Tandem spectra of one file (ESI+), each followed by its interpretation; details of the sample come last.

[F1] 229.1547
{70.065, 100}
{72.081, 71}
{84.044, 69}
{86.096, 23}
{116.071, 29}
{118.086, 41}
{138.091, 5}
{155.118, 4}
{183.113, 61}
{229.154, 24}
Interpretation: Ion formula C11H21N2O3+; adduct and structure open. Class: Carboxylic acids and derivatives. Possibly formed in the source. (p = 0.99). Observed at 65 s.
Peak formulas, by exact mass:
  70.065: C4H8N+
  72.081: C4H10N+
  84.044: C4H6NO+
  86.096: C5H12N+
  116.071: C5H10NO2+
  118.086: C5H12NO2+
  138.091: C8H12NO+
  155.118: C8H15N2O+
  183.113: C9H15N2O2+
  229.154: precursor

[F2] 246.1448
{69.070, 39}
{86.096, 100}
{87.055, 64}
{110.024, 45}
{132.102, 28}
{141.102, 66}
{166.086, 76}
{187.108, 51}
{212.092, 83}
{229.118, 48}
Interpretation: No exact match. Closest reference: aspartylleucine, CC(C)CC(NC(=O)C(N)CC(=O)O)C(=O)O ([M+H]+ 247.1288), shifted by -0.9840 (+HN -O). So [M+H]+ of C10H19N3O4. The scaffold is a hypothesis. Observed at 78 s.
Peak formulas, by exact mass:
  69.070: C5H9+
  86.096: C5H12N+
  87.055: C3H7N2O+
  110.024: C5H4NO2+
  132.102: C6H14NO2+
  141.102: C7H13N2O+
  166.086: C9H12NO2+
  187.108: C8H15N2O3+
  229.118: C10H17N2O4+

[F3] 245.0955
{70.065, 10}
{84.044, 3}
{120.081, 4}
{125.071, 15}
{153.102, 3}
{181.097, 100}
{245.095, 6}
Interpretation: C10H17N2O3S+; most likely C10H16N2O3S as [M+H]+. No structure assigned. Class: Carboxylic acids and derivatives. (p = 0.97). Observed at 111 s.
Ranked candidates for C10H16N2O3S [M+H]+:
  Cyclo(L-Pro-OMet), C[S+]([O-])CCC1NC(=O)C2CCCN2C1=O 0.50
  something else 0.50
Peak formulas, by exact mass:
  70.065: C4H8N+
  125.071: C6H9N2O+
  181.097: C9H13N2O2+
  245.095: precursor

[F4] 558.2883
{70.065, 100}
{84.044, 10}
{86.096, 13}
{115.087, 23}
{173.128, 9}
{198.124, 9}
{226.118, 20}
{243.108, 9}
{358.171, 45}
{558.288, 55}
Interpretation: C23H40N7O9+; most likely C23H39N7O9 as [M+H]+. No structure assigned. Class: Polypeptides. (p = 1.00). Observed at 180 s.
Ranked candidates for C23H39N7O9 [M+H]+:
  CC(C)CC(NC(=O)C(N)CO)C(=O)N1CCCC1C(=O)NC(CCC(N)=O)C(=O)NC(CC(N)=O)C(=O)O 0.11
  CCC(C)C(NC(=O)C(N)CO)C(=O)N1CCCC1C(=O)NC(CCC(N)=O)C(=O)NC(CC(N)=O)C(=O)O (in silico) 0.03
  something else 0.86
Peak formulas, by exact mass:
  70.065: C4H8N+
  84.044: C4H6NO+
  86.096: C5H12N+
  115.087: C5H11N2O+
  173.128: C8H17N2O2+
  198.124: C9H16N3O2+
  226.118: C10H16N3O3+
  243.108: C9H15N4O4+
  358.171: C14H24N5O6+
  558.288: precursor

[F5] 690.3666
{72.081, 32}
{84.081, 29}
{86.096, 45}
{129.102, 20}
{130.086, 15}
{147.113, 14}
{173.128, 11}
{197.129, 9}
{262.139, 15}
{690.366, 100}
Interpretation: C29H52N7O12+; most likely C29H51N7O12 as [M+H]+. No structure assigned. (p = 0.93). Observed at 188 s.
Peak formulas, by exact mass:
  72.081: C4H10N+
  84.081: C5H10N+
  86.096: C5H12N+
  129.102: C6H13N2O+
  130.086: C6H12NO2+
  147.113: C6H15N2O2+
  173.128: C8H17N2O2+
  197.129: C10H17N2O2+
  262.139: C10H20N3O5+
  690.366: precursor

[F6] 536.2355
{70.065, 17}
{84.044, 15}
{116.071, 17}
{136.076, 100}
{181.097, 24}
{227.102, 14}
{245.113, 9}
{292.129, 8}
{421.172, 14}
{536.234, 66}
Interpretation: C24H34N5O9+; most likely C24H33N5O9 as [M+H]+. No structure assigned. (p = 0.95). Observed at 190 s.
Ranked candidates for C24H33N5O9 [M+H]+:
  NC(=O)CCC(NC(=O)C(N)Cc1ccc(O)cc1)C(=O)NC(CCC(=O)O)C(=O)N1CCCC1C(=O)O (in silico) 0.23
  something else 0.77
Peak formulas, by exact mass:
  70.065: C4H8N+
  84.044: C4H6NO+
  116.071: C5H10NO2+
  136.076: C8H10NO+
  181.097: C9H13N2O2+
  227.102: C10H15N2O4+
  245.113: C10H17N2O5+
  292.129: C14H18N3O4+
  421.172: C19H25N4O7+
  536.234: precursor

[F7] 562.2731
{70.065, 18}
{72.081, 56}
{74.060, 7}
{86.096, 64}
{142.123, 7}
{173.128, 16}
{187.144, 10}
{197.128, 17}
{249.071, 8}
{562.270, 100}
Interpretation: C23H40N5O11+; most likely C23H39N5O11 as [M+H]+. No structure assigned. Class: Carboxylic acids and derivatives. (p = 0.98). Observed at 203 s.
Ranked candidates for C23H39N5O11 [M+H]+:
  CCC(C)C(N)C(=O)NC(C(=O)NC(C(=O)NC(CC(=O)O)C(=O)NC(CC(=O)O)C(=O)O)C(C)C)C(C)O (in silico) 0.17
  something else 0.83
Peak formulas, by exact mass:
  70.065: C4H8N+
  72.081: C4H10N+
  74.060: C3H8NO+
  86.096: C5H12N+
  142.123: C8H16NO+
  173.128: C8H17N2O2+
  187.144: C9H19N2O2+
  197.128: C10H17N2O2+
  249.071: C8H13N2O7+
  562.270: precursor

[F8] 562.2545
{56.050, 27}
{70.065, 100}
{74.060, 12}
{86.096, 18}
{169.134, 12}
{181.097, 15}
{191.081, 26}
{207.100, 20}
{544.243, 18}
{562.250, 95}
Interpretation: C23H40N5O9S+; most likely C23H39N5O9S as [M+H]+. No structure assigned. Class: Polypeptides. (p = 0.92). Observed at 208 s.
Peak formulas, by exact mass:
  56.050: C3H6N+
  70.065: C4H8N+
  74.060: C3H8NO+
  86.096: C5H12N+
  169.134: C9H17N2O+
  181.097: C9H13N2O2+
  191.081: C10H11N2O2+
  207.100: C10H13N3O2+•
  544.243: C23H38N5O8S+
  562.250: precursor

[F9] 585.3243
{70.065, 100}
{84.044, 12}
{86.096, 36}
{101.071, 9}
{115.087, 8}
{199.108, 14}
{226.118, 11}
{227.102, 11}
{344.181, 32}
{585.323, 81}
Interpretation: C26H45N6O9+; most likely C26H44N6O9 as [M+H]+. No structure assigned. Class: Carboxylic acids and derivatives. (p = 0.97). Observed at 209 s.
Ranked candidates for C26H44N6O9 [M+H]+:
  CC(C)CC(N)C(=O)NC(CCC(N)=O)C(=O)N1CCCC1C(=O)NC(CCC(=O)O)C(=O)NC(C(=O)O)C(C)C (in silico) 0.10
  something else 0.90
Peak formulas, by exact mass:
  70.065: C4H8N+
  84.044: C4H6NO+
  86.096: C5H12N+
  101.071: C4H9N2O+
  115.087: C5H11N2O+
  199.108: C9H15N2O3+
  226.118: C10H16N3O3+
  227.102: C10H15N2O4+
  344.181: C15H26N3O6+
  585.323: precursor

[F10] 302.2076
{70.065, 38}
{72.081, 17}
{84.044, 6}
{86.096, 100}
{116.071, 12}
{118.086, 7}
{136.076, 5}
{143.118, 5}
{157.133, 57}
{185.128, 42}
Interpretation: C14H28N3O4+; most likely C14H27N3O4 as [M+H]+. No structure assigned. (p = 0.96). Observed at 220 s.
Peak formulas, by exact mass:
  70.065: C4H8N+
  72.081: C4H10N+
  84.044: C4H6NO+
  86.096: C5H12N+
  116.071: C5H10NO2+
  118.086: C5H12NO2+
  136.076: C8H10NO+
  143.118: C7H15N2O+
  157.133: C8H17N2O+
  185.128: C9H17N2O2+

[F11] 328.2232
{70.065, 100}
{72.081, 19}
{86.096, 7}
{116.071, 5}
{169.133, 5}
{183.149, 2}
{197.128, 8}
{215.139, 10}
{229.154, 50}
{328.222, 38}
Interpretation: Ion formula C16H30N3O4+; adduct and structure open. Class: Carboxylic acids and derivatives. (p = 1.00). Observed at 223 s.
Peak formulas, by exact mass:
  70.065: C4H8N+
  72.081: C4H10N+
  86.096: C5H12N+
  116.071: C5H10NO2+
  169.133: C9H17N2O+
  197.128: C10H17N2O2+
  215.139: C10H19N2O3+
  229.154: C11H21N2O3+
  328.222: precursor

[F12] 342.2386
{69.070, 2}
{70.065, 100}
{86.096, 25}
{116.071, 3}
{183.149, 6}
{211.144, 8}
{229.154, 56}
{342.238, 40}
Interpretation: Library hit: diprotin A; C17H31N3O4; [M+H]+; CCC(C)C(N)C(=O)N1CCCC1C(=O)NC(C(=O)O)C(C)CC. A positional isomer or stereoisomer could give the same spectrum. Compound class: Organic acids and derivatives > Carboxylic acids and derivatives. Observed at 237 s.
Peak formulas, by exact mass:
  69.070: C5H9+
  70.065: C4H8N+
  86.096: C5H12N+
  116.071: C5H10NO2+
  183.149: C10H19N2O+
  211.144: C11H19N2O2+
  229.154: C11H21N2O3+
  342.238: precursor

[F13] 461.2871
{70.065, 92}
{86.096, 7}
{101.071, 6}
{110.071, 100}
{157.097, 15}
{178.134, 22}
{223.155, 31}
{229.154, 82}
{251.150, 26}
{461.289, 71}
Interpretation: Ion formula C23H37N6O4+; adduct and structure open. This ion alone may not settle the call. (p = 0.94). Observed at 243 s.
Peak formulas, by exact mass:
  70.065: C4H8N+
  86.096: C5H12N+
  101.071: C4H9N2O+
  110.071: C5H8N3+
  157.097: C7H13N2O2+
  178.134: C10H16N3+
  223.155: C11H19N4O+
  229.154: C11H21N2O3+
  251.150: C12H19N4O2+
  461.289: precursor

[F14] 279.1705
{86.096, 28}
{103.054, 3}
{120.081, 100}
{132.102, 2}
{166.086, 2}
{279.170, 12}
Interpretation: Level 2: H-Phe-Leu-OH | C15H22N2O3 | [M+H]+ | CC(C)CC(NC(=O)C(N)Cc1ccccc1)C(=O)O The spectrum does not separate it from Phenylalanylisoleucine (CCC(C)C(NC(=O)C(N)Cc1ccccc1)C(=O)O). Belongs to Organic acids and derivatives / Carboxylic acids and derivatives. Observed at 244 s.
Peak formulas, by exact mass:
  86.096: C5H12N+
  103.054: C8H7+
  120.081: C8H10N+
  132.102: C6H14NO2+
  279.170: precursor

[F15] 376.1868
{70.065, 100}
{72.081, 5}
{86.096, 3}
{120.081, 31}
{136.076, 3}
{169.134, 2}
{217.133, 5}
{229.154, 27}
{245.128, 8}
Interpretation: C19H26N3O5+; most likely C19H25N3O5 as [M+H]+. No structure assigned. (p = 0.96). Observed at 259 s.
Peak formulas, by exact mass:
  70.065: C4H8N+
  72.081: C4H10N+
  120.081: C8H10N+
  217.133: C13H17N2O+
  229.154: C11H21N2O3+
  245.128: C14H17N2O2+

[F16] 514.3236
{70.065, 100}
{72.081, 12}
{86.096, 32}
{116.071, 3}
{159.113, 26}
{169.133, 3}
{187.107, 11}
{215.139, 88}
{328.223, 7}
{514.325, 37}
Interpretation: C24H44N5O7+; most likely C24H43N5O7 as [M+H]+. No structure assigned. Class: Polypeptides. (p = 0.98). Observed at 263 s.
Peak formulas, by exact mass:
  70.065: C4H8N+
  72.081: C4H10N+
  86.096: C5H12N+
  159.113: C7H15N2O2+
  187.107: C8H15N2O3+
  215.139: C10H19N2O3+
  328.223: C16H30N3O4+
  514.325: precursor

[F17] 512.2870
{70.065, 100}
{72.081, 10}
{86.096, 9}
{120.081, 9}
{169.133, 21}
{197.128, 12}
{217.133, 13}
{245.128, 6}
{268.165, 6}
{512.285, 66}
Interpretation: C27H38N5O5+; most likely C27H37N5O5 as [M+H]+. No structure assigned. Class: Carboxylic acids and derivatives. (p = 0.98). Observed at 272 s.
Ranked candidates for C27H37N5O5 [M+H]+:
  CC1NC(=O)C(C(C)C)NC(=O)C2CCCN2C(=O)C(Cc2ccccc2)NC(=O)C2CCCN2C1=O (in silico) 0.15
  something else 0.85
Peak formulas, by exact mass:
  70.065: C4H8N+
  72.081: C4H10N+
  86.096: C5H12N+
  120.081: C8H10N+
  169.133: C9H17N2O+
  197.128: C10H17N2O2+
  217.133: C13H17N2O+
  245.128: C14H17N2O2+
  268.165: C13H22N3O3+
  512.285: precursor

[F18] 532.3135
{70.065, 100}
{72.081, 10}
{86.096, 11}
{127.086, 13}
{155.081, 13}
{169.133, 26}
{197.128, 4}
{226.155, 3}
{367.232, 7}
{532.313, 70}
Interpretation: C27H42N5O6+; most likely C27H41N5O6 as [M+H]+. No structure assigned. Class: Polypeptides. (p = 0.99). Observed at 272 s.
Peak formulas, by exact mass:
  70.065: C4H8N+
  72.081: C4H10N+
  86.096: C5H12N+
  127.086: C6H11N2O+
  155.081: C7H11N2O2+
  169.133: C9H17N2O+
  197.128: C10H17N2O2+
  532.313: precursor

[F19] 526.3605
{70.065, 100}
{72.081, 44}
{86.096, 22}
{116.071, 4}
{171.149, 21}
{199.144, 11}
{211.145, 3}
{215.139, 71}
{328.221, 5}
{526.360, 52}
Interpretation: C26H48N5O6+; most likely C26H47N5O6 as [M+H]+. No structure assigned. Class: Polypeptides. (p = 0.99). Observed at 273 s.
Peak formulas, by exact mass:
  70.065: C4H8N+
  72.081: C4H10N+
  86.096: C5H12N+
  171.149: C9H19N2O+
  199.144: C10H19N2O2+
  215.139: C10H19N2O3+
  526.360: precursor

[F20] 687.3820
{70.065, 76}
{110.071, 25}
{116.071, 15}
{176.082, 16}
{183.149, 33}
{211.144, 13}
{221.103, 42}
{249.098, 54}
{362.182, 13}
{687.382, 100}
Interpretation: C33H51N8O8+; most likely C33H50N8O8 as [M+H]+. No structure assigned. Class: Polypeptides. (p = 0.97). Observed at 275 s.
Peak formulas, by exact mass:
  70.065: C4H8N+
  110.071: C5H8N3+
  116.071: C5H10NO2+
  176.082: C9H10N3O+
  183.149: C10H19N2O+
  211.144: C11H19N2O2+
  221.103: C10H13N4O2+
  249.098: C11H13N4O3+
  362.182: C17H24N5O4+
  687.382: precursor

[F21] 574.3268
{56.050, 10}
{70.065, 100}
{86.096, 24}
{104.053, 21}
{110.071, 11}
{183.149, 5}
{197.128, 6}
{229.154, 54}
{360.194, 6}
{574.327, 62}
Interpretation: C26H48N5O7S+; most likely C26H47N5O7S as [M+H]+. No structure assigned. (p = 0.98). Observed at 276 s.
Peak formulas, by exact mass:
  56.050: C3H6N+
  70.065: C4H8N+
  86.096: C5H12N+
  104.053: C4H10NS+
  110.071: C5H8N3+
  183.149: C10H19N2O+
  197.128: C10H17N2O2+
  229.154: C11H21N2O3+
  360.194: C16H30N3O4S+
  574.327: precursor

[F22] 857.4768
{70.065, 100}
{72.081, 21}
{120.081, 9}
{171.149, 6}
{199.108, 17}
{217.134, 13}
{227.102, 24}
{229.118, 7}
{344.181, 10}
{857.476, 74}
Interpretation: Ion formula C42H65N8O11+; adduct and structure open. Class: Carboxylic acids and derivatives. (p = 0.93). Observed at 280 s.
Peak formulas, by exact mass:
  70.065: C4H8N+
  72.081: C4H10N+
  120.081: C8H10N+
  171.149: C9H19N2O+
  199.108: C9H15N2O3+
  217.134: C13H17N2O+
  227.102: C10H15N2O4+
  229.118: C10H17N2O4+
  344.181: C15H26N3O6+
  857.476: precursor

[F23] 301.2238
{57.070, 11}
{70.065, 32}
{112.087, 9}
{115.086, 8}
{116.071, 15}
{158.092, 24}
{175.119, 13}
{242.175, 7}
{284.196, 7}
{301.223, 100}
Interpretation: C14H28N4O3, [M+H]+, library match (level 2). SMILES CCCCCCCC(=O)NC(CCCN=C(N)N)C(=O)O. Observed at 282 s.
Peak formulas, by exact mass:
  57.070: C4H9+ (*CCCC)
  70.065: C4H8N+
  112.087: C5H10N3+
  115.086: C5H11N2O+
  116.071: C5H10NO2+
  158.092: C6H12N3O2+ (*C(CCCN=C(N)N)C(=O)O)
  175.119: C6H15N4O2+ (*NC(CCCN=C(N)N)C(=O)O)
  242.175: C13H24NO3+ (*CCCC(NC(=O)CCCCCCC)C(=O)O)
  284.196: C14H26N3O3+
  301.223: precursor

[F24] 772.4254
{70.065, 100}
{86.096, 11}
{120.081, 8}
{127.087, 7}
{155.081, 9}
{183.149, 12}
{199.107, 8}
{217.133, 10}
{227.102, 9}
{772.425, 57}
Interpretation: C38H58N7O10+; most likely C38H57N7O10 as [M+H]+. No structure assigned. Class: Carboxylic acids and derivatives. (p = 0.93). Observed at 286 s.
Peak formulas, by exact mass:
  70.065: C4H8N+
  86.096: C5H12N+
  120.081: C8H10N+
  127.087: C6H11N2O+
  155.081: C7H11N2O2+
  183.149: C10H19N2O+
  199.107: C9H15N2O3+
  217.133: C13H17N2O+
  227.102: C10H15N2O4+
  772.425: precursor

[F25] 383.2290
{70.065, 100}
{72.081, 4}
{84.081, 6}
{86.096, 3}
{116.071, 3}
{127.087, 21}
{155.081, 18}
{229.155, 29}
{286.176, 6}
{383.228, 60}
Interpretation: C18H31N4O5+; most likely C18H30N4O5 as [M+H]+. No structure assigned. Class: Polypeptides. (p = 0.97). Observed at 292 s.
Ranked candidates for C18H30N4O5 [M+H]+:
  CC(C)CC(NC(=O)C1CCCN1C(=O)C1CCCN1C(=O)CN)C(=O)O (in silico) 0.10
  CCC(C)C(NC(=O)C1CCCN1C(=O)C1CCCN1C(=O)CN)C(=O)O (in silico) 0.06
  something else 0.84
Peak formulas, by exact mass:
  70.065: C4H8N+
  84.081: C5H10N+
  127.087: C6H11N2O+
  155.081: C7H11N2O2+
  229.155: C11H21N2O3+
  286.176: C13H24N3O4+
  383.228: precursor

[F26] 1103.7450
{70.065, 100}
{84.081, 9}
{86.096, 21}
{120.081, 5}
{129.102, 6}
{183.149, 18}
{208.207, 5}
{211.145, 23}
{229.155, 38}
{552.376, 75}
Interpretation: Ion formula C56H99N10O12+; adduct and structure open. (p = 0.97). Observed at 297 s.
Peak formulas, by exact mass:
  70.065: C4H8N+
  84.081: C5H10N+
  86.096: C5H12N+
  120.081: C8H10N+
  129.102: C6H13N2O+
  183.149: C10H19N2O+
  211.145: C11H19N2O2+
  229.155: C11H21N2O3+

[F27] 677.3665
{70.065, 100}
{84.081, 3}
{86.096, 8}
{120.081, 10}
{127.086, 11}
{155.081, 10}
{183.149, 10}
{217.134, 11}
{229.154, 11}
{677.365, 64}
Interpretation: Ion formula C36H49N6O7+; adduct and structure open. (p = 0.98). Observed at 303 s.
Peak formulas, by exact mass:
  70.065: C4H8N+
  86.096: C5H12N+
  120.081: C8H10N+
  127.086: C6H11N2O+
  155.081: C7H11N2O2+
  183.149: C10H19N2O+
  217.134: C13H17N2O+
  229.154: C11H21N2O3+
  677.365: precursor

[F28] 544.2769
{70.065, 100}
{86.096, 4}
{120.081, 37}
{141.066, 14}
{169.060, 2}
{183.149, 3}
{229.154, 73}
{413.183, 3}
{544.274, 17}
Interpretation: Ion formula C27H38N5O7+; adduct and structure open. Class: Polypeptides. (p = 0.98). Observed at 305 s.
Peak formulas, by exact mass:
  70.065: C4H8N+
  120.081: C8H10N+
  141.066: C6H9N2O2+
  229.154: C11H21N2O3+
  544.274: precursor

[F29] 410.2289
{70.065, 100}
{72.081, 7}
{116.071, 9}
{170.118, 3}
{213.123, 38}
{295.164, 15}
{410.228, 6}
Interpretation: C20H32N3O6+; most likely C20H31N3O6 as [M+H]+. No structure assigned. Class: Carboxylic acids and derivatives. (p = 0.99). Observed at 315 s.
Ranked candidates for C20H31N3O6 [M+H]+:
  CC(C)(C)OC(=O)N1CCCC1C(=O)N1CCCC1C(=O)N1CCCC1C(=O)O 0.10
  CC(C)C(=O)C(=O)NC(C(=O)N1CCCC1C(=O)N1CCCC1C(=O)O)C(C)C (in silico) 0.06
  something else 0.84
Peak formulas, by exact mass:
  70.065: C4H8N+
  72.081: C4H10N+
  116.071: C5H10NO2+
  213.123: C10H17N2O3+
  295.164: C15H23N2O4+
  410.228: precursor

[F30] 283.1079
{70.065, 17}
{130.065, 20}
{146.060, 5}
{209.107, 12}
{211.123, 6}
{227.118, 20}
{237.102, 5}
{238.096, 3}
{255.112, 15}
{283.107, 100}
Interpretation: Ion formula C16H15N2O3+; adduct and structure open. (p = 0.99). Observed at 321 s.
Peak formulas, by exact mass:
  70.065: C4H8N+
  130.065: C9H8N+
  146.060: C9H8NO+
  209.107: C14H13N2+
  211.123: C14H15N2+
  227.118: C14H15N2O+
  237.102: C15H13N2O+
  255.112: C15H15N2O2+
  283.107: precursor

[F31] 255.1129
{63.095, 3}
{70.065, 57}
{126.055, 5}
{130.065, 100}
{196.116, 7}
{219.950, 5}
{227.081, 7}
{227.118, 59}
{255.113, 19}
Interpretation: Ion formula C15H15N2O2+; adduct and structure open. Class: Carboxylic acids and derivatives. (p = 1.00). Observed at 322 s.
Peak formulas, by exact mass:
  70.065: C4H8N+
  126.055: C6H8NO2+
  130.065: C9H8N+
  227.081: C13H11N2O2+
  227.118: C14H15N2O+
  255.113: precursor

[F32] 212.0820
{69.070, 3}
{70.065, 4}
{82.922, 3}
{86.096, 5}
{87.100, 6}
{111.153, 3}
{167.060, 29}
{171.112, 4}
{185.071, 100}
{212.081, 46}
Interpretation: C12H10N3O+; most likely C12H9N3O as [M+H]+. No structure assigned. (p = 0.99). Observed at 325 s.
Ranked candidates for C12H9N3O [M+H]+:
  9H-Pyrido[3,4-b]indole-1-carboxamide, NC(=O)c1nccc2c1[nH]c1ccccc12 0.25
  9H-pyrido[3,4-b]indole-3-carboxamide, NC(=O)c1cc2c(cn1)[nH]c1ccccc12 0.12
  something else 0.63
Peak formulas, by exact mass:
  167.060: C11H7N2+
  185.071: C11H9N2O+
  212.081: precursor

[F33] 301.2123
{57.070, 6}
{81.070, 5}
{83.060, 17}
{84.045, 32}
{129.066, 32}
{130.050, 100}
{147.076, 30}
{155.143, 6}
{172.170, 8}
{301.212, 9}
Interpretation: Neutral formula C15H28N2O4 ([M+H]+); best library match Gln-C10:0, SMILES CCCCCCCCCC(=O)NC(CCC(N)=O)C(=O)O. Observed at 351 s.
Peak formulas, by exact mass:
  57.070: C4H9+ (*CCCC)
  81.070: C6H9+
  83.060: C4H7N2+
  84.045: C4H6NO+
  129.066: C5H9N2O2+
  130.050: C5H8NO3+ (*C(CCC(N)=O)C(=O)O)
  147.076: C5H11N2O3+ (*NC(CCC(N)=O)C(=O)O)
  155.143: C10H19O+ (*C(=O)CCCCCCCCC)
  172.170: C10H22NO+ (*NC(=O)CCCCCCCCC)
  301.212: precursor

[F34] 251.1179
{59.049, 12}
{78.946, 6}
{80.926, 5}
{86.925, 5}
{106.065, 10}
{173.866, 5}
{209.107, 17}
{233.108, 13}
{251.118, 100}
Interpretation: C16H15N2O+; most likely C16H14N2O as [M+H]+. No structure assigned. (p = 0.86). Observed at 359 s.
Ranked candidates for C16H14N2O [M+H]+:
  8-methyl-4-phenyl-1,3-dihydro-1,5-benzodiazepin-2-one, Cc1ccc2c(c1)NC(=O)CC(c1ccccc1)=N2 0.20
  something else 0.80
Peak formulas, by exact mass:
  59.049: C3H7O+
  106.065: C7H8N+
  209.107: C14H13N2+
  233.108: C16H13N2+
  251.118: precursor

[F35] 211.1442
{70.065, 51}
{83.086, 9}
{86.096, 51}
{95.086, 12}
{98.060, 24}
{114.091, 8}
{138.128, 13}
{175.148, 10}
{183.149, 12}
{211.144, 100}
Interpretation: C11H18N2O2, [M+H]+: Cyclo(proline-leucine) or an isomer (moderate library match). CC(C)CC1NC(=O)C2CCCN2C1=O. (Carboxylic acids and derivatives). Observed at 359 s.
Peak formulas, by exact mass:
  70.065: C4H8N+
  86.096: C5H12N+
  98.060: C5H8NO+
  114.091: C6H12NO+
  138.128: C9H16N+
  183.149: C10H19N2O+
  211.144: precursor

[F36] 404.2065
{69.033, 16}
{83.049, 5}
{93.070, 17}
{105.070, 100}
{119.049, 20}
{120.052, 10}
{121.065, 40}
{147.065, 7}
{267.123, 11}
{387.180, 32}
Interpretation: C22H30NO6+; most likely C22H26O6 as [M+NH4]+. No structure assigned. (p = 0.97). Observed at 377 s.
Ranked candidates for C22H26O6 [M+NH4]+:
  Cc1ccc(C2OC3COC(c4ccc(C)cc4)OC3C(C(O)CO)O2)cc1 0.47
  Cc1cccc(C2OC3COC(c4cccc(C)c4)OC3C(C(O)CO)O2)c1 0.06
  Cc1ccccc1C1OC2COC(c3ccccc3C)OC2C(C(O)CO)O1 0.05
  Cc1ccc(C2OCC(C3OC(c4ccc(C)cc4)OC3C(O)CO)O2)cc1 0.04
  something else 0.38
Peak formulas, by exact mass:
  69.033: C4H5O+
  83.049: C5H7O+
  93.070: C7H9+
  105.070: C8H9+
  119.049: C8H7O+
  121.065: C8H9O+
  147.065: C6H11O4+
  267.123: C14H19O5+
  387.180: C22H27O6+

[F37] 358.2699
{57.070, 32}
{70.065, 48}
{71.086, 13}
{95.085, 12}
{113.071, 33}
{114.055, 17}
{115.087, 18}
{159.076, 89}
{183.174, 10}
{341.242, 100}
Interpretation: [M+H]+ of C18H35N3O4; a weak lead is Citrulline-C12:0, CCCCCCCCCCCC(=O)NC(CCCNC(N)=O)C(=O)O or something close to it. The candidate was generated in silico. Class: Carboxylic acids and derivatives. (p = 0.91). Observed at 392 s.
Ranked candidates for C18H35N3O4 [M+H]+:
  Citrulline-C12:0, CCCCCCCCCCCC(=O)NC(CCCNC(N)=O)C(=O)O (in silico) 0.91
  something else 0.09
Peak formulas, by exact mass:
  57.070: C4H9+
  70.065: C4H8N+
  71.086: C5H11+
  95.085: C7H11+
  113.071: C5H9N2O+
  114.055: C5H8NO2+
  115.087: C5H11N2O+
  159.076: C6H11N2O3+
  183.174: C12H23O+
  341.242: C18H33N2O4+

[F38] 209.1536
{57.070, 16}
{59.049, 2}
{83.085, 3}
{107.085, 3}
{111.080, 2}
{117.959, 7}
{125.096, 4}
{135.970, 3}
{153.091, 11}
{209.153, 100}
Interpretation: Ion formula C13H21O2+; adduct and structure open. (p = 0.96). Observed at 403 s.
Peak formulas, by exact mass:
  57.070: C4H9+
  59.049: C3H7O+
  83.085: C6H11+
  107.085: C8H11+
  111.080: C7H11O+
  125.096: C8H13O+
  153.091: C9H13O2+
  209.153: precursor

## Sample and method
Organism: Pseudomonas aeruginosa
Instrument: Q Exactive
Extract: ethanol
Health: cystic fibrosis clinical isolate
Strain: isolate VVP39
Material: culture
Medium: Lysogeny Broth (LB)
Project: P aeruginosa specialized metabolome
